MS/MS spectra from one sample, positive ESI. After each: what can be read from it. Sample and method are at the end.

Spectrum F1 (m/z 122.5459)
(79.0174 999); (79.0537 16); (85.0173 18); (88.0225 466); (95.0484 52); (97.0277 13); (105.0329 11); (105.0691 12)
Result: No annotation. Observed at 67 s.

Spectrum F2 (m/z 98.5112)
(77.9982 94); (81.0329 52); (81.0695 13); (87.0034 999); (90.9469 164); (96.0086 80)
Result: No annotation. Observed at 73 s.

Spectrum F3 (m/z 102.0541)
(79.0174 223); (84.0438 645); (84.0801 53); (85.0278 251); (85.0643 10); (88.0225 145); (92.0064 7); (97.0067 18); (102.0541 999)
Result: C4H8NO2+; most likely C4H7NO2 as [M+H]+. No structure assigned. Observed at 74 s.
Ranked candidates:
.gamma.-Amino-.beta.-hydroxybutyric acid, NCC(O)CC(=O)O as [M+H-H2O]+, p=0.19
4-aminobut-2-enoic acid, NCC=CC(=O)O as [M+H]+, p=0.04
3-iminobutanoic acid, CC(=N)CC(=O)O as [M+H]+, p=0.03
none of these, p=0.74
Assigned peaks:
102.0541 C4H8NO2+ precursor
85.0278 C4H5O2+ loss of NH3
84.0438 C4H6NO+ loss of H2O

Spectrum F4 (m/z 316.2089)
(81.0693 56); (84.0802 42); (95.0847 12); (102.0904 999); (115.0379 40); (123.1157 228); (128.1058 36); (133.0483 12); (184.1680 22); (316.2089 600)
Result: C16H30NO5+; most likely C16H29NO5 as [M+H]+. No structure assigned. Likely class: Fatty Acyls. Observed at 105 s.
Ranked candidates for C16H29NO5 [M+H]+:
COC(=O)CCC(=O)OCCN1C(C)(C)CC(O)CC1(C)C, p=0.11
CC1(C)CC(OC(=O)CCCC(=O)O)CC(C)(C)N1CCO (in silico), p=0.03
COC(=O)CCC(=O)OC1CC(C)(C)N(CCO)C(C)(C)C1 (in silico), p=0.03
none of these, p=0.83
Assigned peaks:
316.2089 C16H30NO5+ precursor
123.1157 C9H15+
102.0904 C5H12NO+
84.0802 C5H10N+
81.0693 C6H9+

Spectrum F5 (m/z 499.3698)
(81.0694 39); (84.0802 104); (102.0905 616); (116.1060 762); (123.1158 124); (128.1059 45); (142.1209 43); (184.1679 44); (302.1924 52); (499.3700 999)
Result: C27H51N2O6+; most likely C27H50N2O6 as [M+H]+. No structure assigned. Observed at 111 s.
Assigned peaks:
499.3700 C27H51N2O6+ precursor
302.1924 C15H28NO5+
184.1679 C11H22NO+
142.1209 C8H16NO+
128.1059 C7H14NO+
123.1158 C9H15+
116.1060 C6H14NO+
102.0905 C5H12NO+
84.0802 C5H10N+
81.0694 C6H9+

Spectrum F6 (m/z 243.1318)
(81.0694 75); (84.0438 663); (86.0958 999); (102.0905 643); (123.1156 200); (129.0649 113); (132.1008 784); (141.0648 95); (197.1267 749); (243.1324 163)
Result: Ion formula C11H19N2O4+; adduct and structure open. Likely class: Carboxylic acids and derivatives. Observed at 113 s.
Ranked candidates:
Pyroglutamylleucine, CC(C)CC(NC(=O)C1CCC(=O)N1)C(=O)O as [M+H]+, p=0.22
CC(C)CC1NC(=O)C(CCC(=O)O)NC1=O as [M+H]+, p=0.11
Glu-Leu, CC(C)CC(NC(=O)C(N)CCC(=O)O)C(=O)O as [M+H-H2O]+, p=0.06
PyroglutamylIsoleucine, CCC(C)C(NC(=O)C1CCC(=O)N1)C(=O)O as [M+H]+, p=0.04
none of these, p=0.57
Assigned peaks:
243.1324 C11H19N2O4+ precursor
197.1267 C10H17N2O2+ loss of CH2O2
141.0648 C6H9N2O2+
132.1008 C6H14NO2+
129.0649 C5H9N2O2+
123.1156 C9H15+
102.0905 C5H12NO+
86.0958 C5H12N+
84.0438 C4H6NO+
81.0694 C6H9+

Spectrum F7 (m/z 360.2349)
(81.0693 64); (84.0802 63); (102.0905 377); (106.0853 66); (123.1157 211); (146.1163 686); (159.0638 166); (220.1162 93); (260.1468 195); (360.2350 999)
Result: C18H34NO6+; most likely C18H33NO6 as [M+H]+. No structure assigned. Observed at 114 s.
Ranked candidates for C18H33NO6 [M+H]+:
COC(=O)CCC(=O)OC1CC(C)(C)N(OCC(C)(C)O)C(C)(C)C1, p=0.04
CC(C)(O)CON1C(C)(C)CC(OC(=O)CCCC(=O)O)CC1(C)C, p=0.03
CC1(C)CC(O)CC(C)(C)N1CCOCCOC(=O)CCCC(=O)O (in silico), p=0.03
none of these, p=0.90
Assigned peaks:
360.2350 C18H34NO6+ precursor
260.1468 C12H22NO5+
220.1162 C9H18NO5+
159.0638 C7H11O4+
146.1163 C7H16NO2+
123.1157 C9H15+
106.0853 C4H12NO2+
102.0905 C5H12NO+
84.0802 C5H10N+
81.0693 C6H9+

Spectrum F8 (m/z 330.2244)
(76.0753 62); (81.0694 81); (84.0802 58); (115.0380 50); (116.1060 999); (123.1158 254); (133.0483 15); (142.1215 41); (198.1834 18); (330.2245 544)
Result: C17H32NO5+; most likely C17H31NO5 as [M+H]+. No structure assigned. Likely class: Fatty Acyls. Observed at 122 s.
Ranked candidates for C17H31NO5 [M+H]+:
COCCN1C(C)(C)CC(OC(=O)CCCC(=O)O)CC1(C)C (in silico), p=0.09
COCCN1C(C)(C)CC(OC(=O)CCC(=O)OC)CC1(C)C (in silico), p=0.06
none of these, p=0.85
Assigned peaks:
330.2245 C17H32NO5+ precursor
142.1215 C8H16NO+
123.1158 C9H15+
116.1060 C6H14NO+
115.0380 C5H7O3+
84.0802 C5H10N+
81.0694 C6H9+
76.0753 C3H10NO+

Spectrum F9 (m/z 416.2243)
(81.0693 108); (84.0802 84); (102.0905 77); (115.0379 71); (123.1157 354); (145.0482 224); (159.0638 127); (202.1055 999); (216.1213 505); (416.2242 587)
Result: C20H34NO8+; most likely C20H33NO8 as [M+H]+. No structure assigned. Observed at 123 s.
Assigned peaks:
416.2242 C20H34NO8+ precursor
216.1213 C10H18NO4+
202.1055 C9H16NO4+
159.0638 C7H11O4+
145.0482 C6H9O4+
123.1157 C9H15+
115.0379 C5H7O3+
102.0905 C5H12NO+
84.0802 C5H10N+
81.0693 C6H9+

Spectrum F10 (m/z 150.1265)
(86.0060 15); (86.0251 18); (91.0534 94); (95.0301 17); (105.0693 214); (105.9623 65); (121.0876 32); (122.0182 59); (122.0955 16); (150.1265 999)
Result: Ion formula C10H16N+; adduct and structure open. Observed at 132 s.
Assigned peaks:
150.1265 C10H16N+ precursor
122.0955 C8H12N+ loss of C2H4
121.0876 C8H11N+•
105.0693 C8H9+ loss of C2H7N
91.0534 C7H7+ loss of C3H9N

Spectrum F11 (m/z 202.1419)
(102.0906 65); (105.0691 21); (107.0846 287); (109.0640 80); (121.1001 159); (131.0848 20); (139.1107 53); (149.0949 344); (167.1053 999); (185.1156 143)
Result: C10H20NO3+; most likely C10H16O3 as [M+NH4]+. No structure assigned. Likely class: Lactones. Observed at 133 s.
Ranked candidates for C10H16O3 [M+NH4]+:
CC(=O)CCCCC1CCC(=O)O1 (in silico), p=0.17
CC(=O)CCC1CC(=O)OC1(C)C, p=0.03
6,6-dimethyl-5-(2-oxopropyl)oxan-2-one, CC(=O)CC1CCC(=O)OC1(C)C, p=0.03
none of these, p=0.77
Assigned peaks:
185.1156 C10H17O3+ loss of NH3
167.1053 C10H15O2+ loss of H2O + NH3
149.0949 C10H13O+ loss of 2 H2O + NH3
139.1107 C9H15O+ loss of CH5NO2
121.1001 C9H13+ loss of CH7NO3
109.0640 C7H9O+ loss of C3H11NO2
107.0846 C8H11+ loss of C2H9NO3

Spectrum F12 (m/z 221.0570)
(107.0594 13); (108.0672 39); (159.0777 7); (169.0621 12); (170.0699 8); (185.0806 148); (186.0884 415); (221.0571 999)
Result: C10H10ClN4+; most likely C10H9ClN4 as [M+H]+. No structure assigned. Observed at 137 s.
Ranked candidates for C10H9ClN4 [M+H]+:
4-N-(6-chloropyridazin-3-yl)benzene-1,4-diamine, Nc1ccc(Nc2ccc(Cl)nn2)cc1, p=0.23
4-N-(5-chloropyrimidin-2-yl)benzene-1,4-diamine, Nc1ccc(Nc2ncc(Cl)cn2)cc1, p=0.04
Nc1ccc(Nc2nccc(Cl)n2)cc1 (in silico), p=0.03
none of these, p=0.70
Assigned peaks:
221.0571 C10H10ClN4+ precursor
186.0884 C10H10N4+•
185.0806 C10H9N4+ loss of HCl

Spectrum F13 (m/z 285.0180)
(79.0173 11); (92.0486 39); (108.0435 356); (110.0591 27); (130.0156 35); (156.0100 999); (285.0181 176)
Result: Level 2: Sulfachloropyridazine | C10H9ClN4O2S | [M+H]+ | n1nc(NS(=O)(=O)c2ccc(N)cc2)ccc1Cl Stereochemistry is not determined. (Benzene and substituted derivatives). Observed at 143 s.
Assigned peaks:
285.0181 C10H10ClN4O2S+ precursor
156.0100 C6H6NO2S+ (*S(=O)(=O)c1ccc(N)cc1)
130.0156 C4H5ClN3+ (*Nc1ccc(Cl)nn1)
110.0591 C6H8NO+
108.0435 C6H6NO+
92.0486 C6H6N+ (*c1ccc(N)cc1)

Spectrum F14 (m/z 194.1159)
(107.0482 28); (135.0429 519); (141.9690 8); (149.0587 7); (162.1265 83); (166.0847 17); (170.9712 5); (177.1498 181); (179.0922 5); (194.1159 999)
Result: Ion formula C11H16NO2+; adduct and structure open. Observed at 154 s.
Assigned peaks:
194.1159 C11H16NO2+ precursor
135.0429 C8H7O2+ loss of C3H9N
107.0482 C7H7O+ loss of C4H9NO

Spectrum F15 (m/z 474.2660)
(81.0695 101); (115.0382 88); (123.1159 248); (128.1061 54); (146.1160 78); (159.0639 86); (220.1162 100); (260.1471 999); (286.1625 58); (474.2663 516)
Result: C23H40NO9+; most likely C23H39NO9 as [M+H]+. No structure assigned. Likely class: Carboxylic acids and derivatives. Observed at 161 s.
Ranked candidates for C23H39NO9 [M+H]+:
COC(=O)CCC(=O)OCCOCCN1C(C)(C)CC(OC(=O)CCC(=O)OC)CC1(C)C (in silico), p=0.22
none of these, p=0.78
Assigned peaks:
474.2663 C23H40NO9+ precursor
286.1625 C14H24NO5+
260.1471 C12H22NO5+
220.1162 C9H18NO5+
159.0639 C7H11O4+
146.1160 C7H16NO2+
128.1061 C7H14NO+
123.1159 C9H15+
115.0382 C5H7O3+
81.0695 C6H9+

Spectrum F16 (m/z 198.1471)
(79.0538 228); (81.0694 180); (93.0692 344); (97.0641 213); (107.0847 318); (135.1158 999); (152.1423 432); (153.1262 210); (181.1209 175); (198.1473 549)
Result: Ion formula C11H20NO2+; adduct and structure open. Observed at 166 s.
Assigned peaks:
198.1473 C11H20NO2+ precursor
181.1209 C11H17O2+ loss of NH3
153.1262 C10H17O+ loss of CH3NO
152.1423 C10H18N+ loss of CH2O2
135.1158 C10H15+ loss of CH5NO2
107.0847 C8H11+ loss of C3H9NO2
97.0641 C6H9O+
93.0692 C7H9+
81.0694 C6H9+
79.0538 C6H7+

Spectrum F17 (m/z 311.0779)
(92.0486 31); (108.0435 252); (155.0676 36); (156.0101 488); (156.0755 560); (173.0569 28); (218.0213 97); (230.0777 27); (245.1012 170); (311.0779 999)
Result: Sulfadimethoxine, C12H14N4O4S, [M+H]+, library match (level 2). SMILES COc1cc(NS(=O)(=O)c2ccc(N)cc2)nc(OC)n1 A positional isomer or stereoisomer could give the same spectrum. Compound class: Benzenoids / Benzene and substituted derivatives. Observed at 173 s.
Assigned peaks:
311.0779 C12H15N4O4S+ precursor
245.1012 C12H13N4O2+ loss of H2O2S
218.0213 C6H8N3O4S+ (*S(=O)(=O)Nc1cc(OC)nc(OC)n1)
156.0755 C6H10N3O2+ (*Nc1cc(OC)nc(OC)n1)
156.0101 C6H6NO2S+ (*S(=O)(=O)c1ccc(N)cc1)
108.0435 C6H6NO+
92.0486 C6H6N+ (*c1ccc(N)cc1)

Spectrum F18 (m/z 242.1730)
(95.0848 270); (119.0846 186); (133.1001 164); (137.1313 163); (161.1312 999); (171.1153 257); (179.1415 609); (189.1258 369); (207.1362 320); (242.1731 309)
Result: Ion formula C13H24NO3+; adduct and structure open. Observed at 180 s.
Assigned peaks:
242.1731 C13H24NO3+ precursor
207.1362 C13H19O2+ loss of H2O + NH3
189.1258 C13H17O+ loss of 2 H2O + NH3
179.1415 C12H19O+ loss of CH5NO2
171.1153 C13H15+ loss of H9NO3
161.1312 C12H17+ loss of CH7NO3
137.1313 C10H17+
133.1001 C10H13+
119.0846 C9H11+
95.0848 C7H11+

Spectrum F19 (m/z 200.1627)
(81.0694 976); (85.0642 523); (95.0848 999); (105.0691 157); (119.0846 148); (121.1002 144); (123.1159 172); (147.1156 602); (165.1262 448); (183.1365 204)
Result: Ion formula C11H22NO2+; adduct and structure open. Observed at 182 s.
Assigned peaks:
183.1365 C11H19O2+ loss of NH3
165.1262 C11H17O+ loss of H2O + NH3
147.1156 C11H15+ loss of 2 H2O + NH3
123.1159 C9H15+ loss of C2H7NO2
121.1002 C9H13+ loss of C2H9NO2
119.0846 C9H11+ loss of C2H11NO2
105.0691 C8H9+ loss of C3H13NO2
95.0848 C7H11+
85.0642 C5H9O+
81.0694 C6H9+

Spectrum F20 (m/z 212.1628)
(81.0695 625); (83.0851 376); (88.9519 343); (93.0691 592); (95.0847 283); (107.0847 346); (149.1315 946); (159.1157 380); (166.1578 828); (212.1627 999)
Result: Ion formula C12H22NO2+; adduct and structure open. Observed at 186 s.
Assigned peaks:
212.1627 C12H22NO2+ precursor
166.1578 C11H20N+ loss of CH2O2
159.1157 C12H15+ loss of 2 H2O + NH3
149.1315 C11H17+ loss of CH5NO2
107.0847 C8H11+
95.0847 C7H11+
93.0691 C7H9+
83.0851 C6H11+
81.0695 C6H9+

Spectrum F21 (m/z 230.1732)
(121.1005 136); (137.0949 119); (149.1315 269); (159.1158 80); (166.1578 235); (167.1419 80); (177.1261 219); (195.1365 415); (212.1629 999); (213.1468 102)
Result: C12H24NO3+; most likely C12H23NO3 as [M+H]+. No structure assigned. Likely class: Fatty Acyls. Observed at 187 s.
Ranked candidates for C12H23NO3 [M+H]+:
12-amino-12-oxododecanoic acid, NC(=O)CCCCCCCCCCC(=O)O (in silico), p=0.21
none of these, p=0.79
Assigned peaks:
213.1468 C12H21O3+ loss of NH3
212.1629 C12H22NO2+ loss of H2O
195.1365 C12H19O2+ loss of H2O + NH3
177.1261 C12H17O+ loss of 2 H2O + NH3
167.1419 C11H19O+ loss of CH5NO2
166.1578 C11H20N+ loss of CH2O2 + H2O
159.1158 C12H15+ loss of H9NO3
149.1315 C11H17+ loss of CH7NO3
137.0949 C9H13O+ loss of C3H11NO2
121.1005 C9H13+

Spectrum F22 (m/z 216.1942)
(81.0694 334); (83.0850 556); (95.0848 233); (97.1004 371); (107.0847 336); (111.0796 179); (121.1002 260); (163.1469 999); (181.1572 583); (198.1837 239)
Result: Ion formula C12H26NO2+; adduct and structure open. Observed at 191 s.
Assigned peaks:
198.1837 C12H24NO+ loss of H2O
181.1572 C12H21O+ loss of H2O + NH3
163.1469 C12H19+ loss of 2 H2O + NH3
121.1002 C9H13+ loss of C3H13NO2
111.0796 C7H11O+
107.0847 C8H11+
97.1004 C7H13+
95.0848 C7H11+
83.0850 C6H11+
81.0694 C6H9+

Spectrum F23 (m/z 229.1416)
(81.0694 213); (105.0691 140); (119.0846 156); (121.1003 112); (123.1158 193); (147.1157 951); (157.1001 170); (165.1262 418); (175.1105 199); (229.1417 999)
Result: C12H20O4, [M+H]+: FA 12:2;O2 or an isomer (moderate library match). (fatty acid). Observed at 192 s.
Assigned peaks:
229.1417 C12H21O4+ precursor
175.1105 C12H15O+ loss of 3 H2O
165.1262 C11H17O+ loss of CH2O2 + H2O
157.1001 C12H13+ loss of H8O4
147.1157 C11H15+ loss of CH6O4
123.1158 C9H15+
121.1003 C9H13+
119.0846 C9H11+
105.0691 C8H9+
81.0694 C6H9+

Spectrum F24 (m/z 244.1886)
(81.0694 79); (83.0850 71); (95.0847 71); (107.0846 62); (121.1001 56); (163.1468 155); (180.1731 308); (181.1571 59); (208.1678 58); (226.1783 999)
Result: C13H26NO3+; most likely C13H25NO3 as [M+H]+. No structure assigned. Likely class: Fatty Acyls. Observed at 204 s.
Ranked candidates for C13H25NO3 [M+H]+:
13-amino-13-oxotridecanoic acid, NC(=O)CCCCCCCCCCCC(=O)O (in silico), p=0.21
none of these, p=0.79
Assigned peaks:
226.1783 C13H24NO2+ loss of H2O
208.1678 C13H22NO+ loss of 2 H2O
181.1571 C12H21O+ loss of CH5NO2
180.1731 C12H22N+ loss of CH2O2 + H2O
163.1468 C12H19+ loss of CH7NO3
121.1001 C9H13+
107.0846 C8H11+
95.0847 C7H11+
83.0850 C6H11+
81.0694 C6H9+

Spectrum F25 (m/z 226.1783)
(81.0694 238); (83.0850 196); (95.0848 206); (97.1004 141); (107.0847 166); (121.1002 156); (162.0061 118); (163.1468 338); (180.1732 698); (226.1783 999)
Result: Level 3: related to the [M+H-H2O]+ ion of Brassylic acid, O=C(O)CCCCCCCCCCCC(=O)O, with +HN -O (-0.9840 Da). Ion formula C13H24NO2+. The link is tentative. Co-elutes with F24, which gives this ion as a fragment: possibly formed in the source. Observed at 206 s.
Assigned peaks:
226.1783 C13H24NO2+ precursor
180.1732 C12H22N+ loss of CH2O2
163.1468 C12H19+ loss of CH5NO2
121.1002 C9H13+
107.0847 C8H11+
97.1004 C7H13+
95.0848 C7H11+
83.0850 C6H11+
81.0694 C6H9+

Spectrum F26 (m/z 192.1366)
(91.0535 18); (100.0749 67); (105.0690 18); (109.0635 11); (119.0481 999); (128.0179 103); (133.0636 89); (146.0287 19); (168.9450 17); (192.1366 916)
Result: Ion formula C12H18NO+; adduct and structure open. Likely class: Benzene and substituted derivatives. Observed at 215 s.
Assigned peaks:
192.1366 C12H18NO+ precursor
133.0636 C9H9O+ loss of C3H9N
119.0481 C8H7O+ loss of C4H11N
100.0749 C5H10NO+ loss of C7H8

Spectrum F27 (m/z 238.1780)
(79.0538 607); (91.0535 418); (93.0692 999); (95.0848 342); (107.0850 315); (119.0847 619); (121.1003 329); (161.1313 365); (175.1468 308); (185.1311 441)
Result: Ion formula C14H24NO2+; adduct and structure open. Observed at 221 s.
Assigned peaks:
185.1311 C14H17+ loss of 2 H2O + NH3
175.1468 C13H19+ loss of CH5NO2
161.1313 C12H17+ loss of C2H7NO2
121.1003 C9H13+
119.0847 C9H11+
107.0850 C8H11+
95.0848 C7H11+
93.0692 C7H9+
91.0535 C7H7+
79.0538 C6H7+

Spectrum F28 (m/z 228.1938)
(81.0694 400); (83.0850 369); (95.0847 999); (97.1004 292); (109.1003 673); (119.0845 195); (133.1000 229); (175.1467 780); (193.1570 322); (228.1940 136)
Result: Ion formula C13H26NO2+; adduct and structure open. Likely class: Fatty Acyls. Observed at 223 s.
Assigned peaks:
228.1940 C13H26NO2+ precursor
193.1570 C13H21O+ loss of H2O + NH3
175.1467 C13H19+ loss of 2 H2O + NH3
133.1000 C10H13+ loss of C3H13NO2
119.0845 C9H11+
109.1003 C8H13+
97.1004 C7H13+
95.0847 C7H11+
83.0850 C6H11+
81.0694 C6H9+

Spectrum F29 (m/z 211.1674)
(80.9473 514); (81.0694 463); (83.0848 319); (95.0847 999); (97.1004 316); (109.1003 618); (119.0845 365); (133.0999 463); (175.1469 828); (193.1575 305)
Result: Ion formula C13H23O2+; adduct and structure open. Observed at 225 s.
Assigned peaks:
193.1575 C13H21O+ loss of H2O
175.1469 C13H19+ loss of 2 H2O
133.0999 C10H13+ loss of C3H10O2
109.1003 C8H13+
97.1004 C7H13+
95.0847 C7H11+
83.0848 C6H11+
81.0694 C6H9+

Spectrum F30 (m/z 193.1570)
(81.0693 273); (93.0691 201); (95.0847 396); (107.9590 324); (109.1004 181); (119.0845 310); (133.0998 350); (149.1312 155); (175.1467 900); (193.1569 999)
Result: Ion formula C13H21O+; adduct and structure open. May be an in-source fragment. Possibly an in-source product of F28. Observed at 225 s.
Assigned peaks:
193.1569 C13H21O+ precursor
175.1467 C13H19+ loss of H2O
149.1312 C11H17+ loss of C2H4O
133.0998 C10H13+ loss of C3H8O
119.0845 C9H11+ loss of C4H10O
109.1004 C8H13+ loss of C5H8O
95.0847 C7H11+ loss of C6H10O
93.0691 C7H9+
81.0693 C6H9+

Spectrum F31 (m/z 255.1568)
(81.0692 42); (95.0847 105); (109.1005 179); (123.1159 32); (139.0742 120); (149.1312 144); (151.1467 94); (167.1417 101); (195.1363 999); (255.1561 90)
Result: Ion formula C14H23O4+; adduct and structure open. Observed at 231 s.
Assigned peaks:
255.1561 C14H23O4+ precursor
195.1363 C12H19O2+ loss of C2H4O2
167.1417 C11H19O+ loss of C3H4O3
151.1467 C11H19+
149.1312 C11H17+
139.0742 C8H11O2+
109.1005 C8H13+
95.0847 C7H11+
81.0692 C6H9+

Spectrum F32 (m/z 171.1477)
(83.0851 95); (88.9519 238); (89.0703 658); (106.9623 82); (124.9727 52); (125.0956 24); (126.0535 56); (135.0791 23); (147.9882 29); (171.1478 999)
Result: C9H19N2O+; most likely C9H18N2O as [M+H]+. No structure assigned. Observed at 241 s.
Ranked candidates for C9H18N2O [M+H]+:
2-amino-N-cyclohexylpropanamide, CC(N)C(=O)NC1CCCCC1, p=0.14
1-Cyclohexyl-3-ethylurea, CCNC(=O)NC1CCCCC1, p=0.06
none of these, p=0.80
Assigned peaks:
171.1478 C9H19N2O+ precursor
89.0703 C3H9N2O+ loss of C6H10
83.0851 C6H11+ loss of C3H8N2O

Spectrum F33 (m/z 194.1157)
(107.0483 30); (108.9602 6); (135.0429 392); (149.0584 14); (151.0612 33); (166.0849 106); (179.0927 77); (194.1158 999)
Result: Ion formula C11H16NO2+; adduct and structure open. Observed at 255 s.
Ranked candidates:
Ethyl 4-(dimethylamino)benzoate, CCOC(=O)c1ccc(N(C)C)cc1 as [M+H]+, p=0.24
2-ethoxy-4-[1-hydroxy-2-(methylamino)ethyl]phenol, CCOc1cc(C(O)CNC)ccc1O as [M+H-H2O]+, p=0.07
none of these, p=0.69
Assigned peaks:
194.1158 C11H16NO2+ precursor
179.0927 C10H13NO2+•
166.0849 C9H12NO2+ loss of C2H4
135.0429 C8H7O2+ loss of C3H9N
107.0483 C7H7O+ loss of C4H9NO

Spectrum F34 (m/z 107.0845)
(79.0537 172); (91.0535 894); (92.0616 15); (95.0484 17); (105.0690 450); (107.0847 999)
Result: Ion formula C8H11+; adduct and structure open. Observed at 269 s.
Ranked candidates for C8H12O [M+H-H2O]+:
2,5-dimethylcyclohexa-2,4-dien-1-ol, CC1=CC=C(C)C(O)C1, p=0.07
1,5-dimethylcyclohexa-2,4-dien-1-ol, CC1=CC=CC(C)(O)C1, p=0.06
1,4-dimethylcyclohexa-2,4-dien-1-ol, CC1=CCC(C)(O)C=C1, p=0.05
none of these, p=0.82
Assigned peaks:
107.0847 C8H11+ precursor
91.0535 C7H7+ loss of CH4
79.0537 C6H7+ loss of C2H4

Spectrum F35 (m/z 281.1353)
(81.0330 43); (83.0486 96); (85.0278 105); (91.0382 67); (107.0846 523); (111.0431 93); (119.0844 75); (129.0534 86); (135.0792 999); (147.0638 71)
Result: Ion formula C15H21O5+; adduct and structure open. Observed at 269 s.
Ranked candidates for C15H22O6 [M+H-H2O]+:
Cc1ccc(C2OC(CO)C(O)C(C(O)CO)O2)cc1C, p=0.09
Cc1ccc(C2OCC(O)C(C(O)C(O)CO)O2)c(C)c1, p=0.05
none of these, p=0.86
Assigned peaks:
147.0638 C6H11O4+
135.0792 C9H11O+
129.0534 C6H9O3+
119.0844 C9H11+
111.0431 C6H7O2+
107.0846 C8H11+
91.0382 C3H7O3+
85.0278 C4H5O2+
83.0486 C5H7O+
81.0330 C5H5O+

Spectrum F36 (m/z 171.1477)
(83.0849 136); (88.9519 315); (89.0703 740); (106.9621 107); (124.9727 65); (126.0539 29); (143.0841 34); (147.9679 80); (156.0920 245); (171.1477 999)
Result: C9H19N2O+; most likely C9H18N2O as [M+H]+. No structure assigned. Observed at 276 s.
Assigned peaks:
171.1477 C9H19N2O+ precursor
89.0703 C3H9N2O+ loss of C6H10
83.0849 C6H11+ loss of C3H8N2O

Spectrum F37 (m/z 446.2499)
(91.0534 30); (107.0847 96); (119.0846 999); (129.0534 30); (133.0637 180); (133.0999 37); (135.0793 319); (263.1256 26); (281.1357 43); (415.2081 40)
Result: C25H36NO6+; most likely C25H32O6 as [M+NH4]+. No structure assigned. Observed at 281 s.
Ranked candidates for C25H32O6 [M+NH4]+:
Cc1ccc(C2OC(C(O)CO)C3OC(c4ccc(C)c(C)c4)OC(C)C3O2)cc1C, p=0.13
Cc1ccc(C2OC3COC(c4ccc(C(C)C)cc4)OC3C(C(O)CO)O2)cc1C, p=0.09
Cc1ccc(C2OCC3OC(c4ccc(C(C)C)cc4)OC(C(O)CO)C3O2)cc1C, p=0.05
none of these, p=0.73
Assigned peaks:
415.2081 C24H31O6+ loss of CH5N
281.1357 C15H21O5+
135.0793 C9H11O+
133.0637 C9H9O+
119.0846 C9H11+
107.0847 C8H11+

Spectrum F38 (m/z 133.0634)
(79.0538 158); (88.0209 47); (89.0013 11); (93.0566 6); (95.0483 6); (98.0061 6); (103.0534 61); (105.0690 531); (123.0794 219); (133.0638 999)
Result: Ion formula C9H9O+; adduct and structure open. Likely class: Benzene and substituted derivatives. Observed at 297 s.
Assigned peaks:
133.0638 C9H9O+ precursor
105.0690 C8H9+ loss of CO
103.0534 C8H7+ loss of CH2O
79.0538 C6H7+ loss of C3H2O

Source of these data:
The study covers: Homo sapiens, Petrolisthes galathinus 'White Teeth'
MS platform: Q Exactive
Study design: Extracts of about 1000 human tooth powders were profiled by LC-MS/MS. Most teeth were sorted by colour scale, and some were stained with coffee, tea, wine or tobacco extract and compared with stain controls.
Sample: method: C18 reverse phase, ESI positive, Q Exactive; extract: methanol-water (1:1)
Data set: phase2 1000 teeth
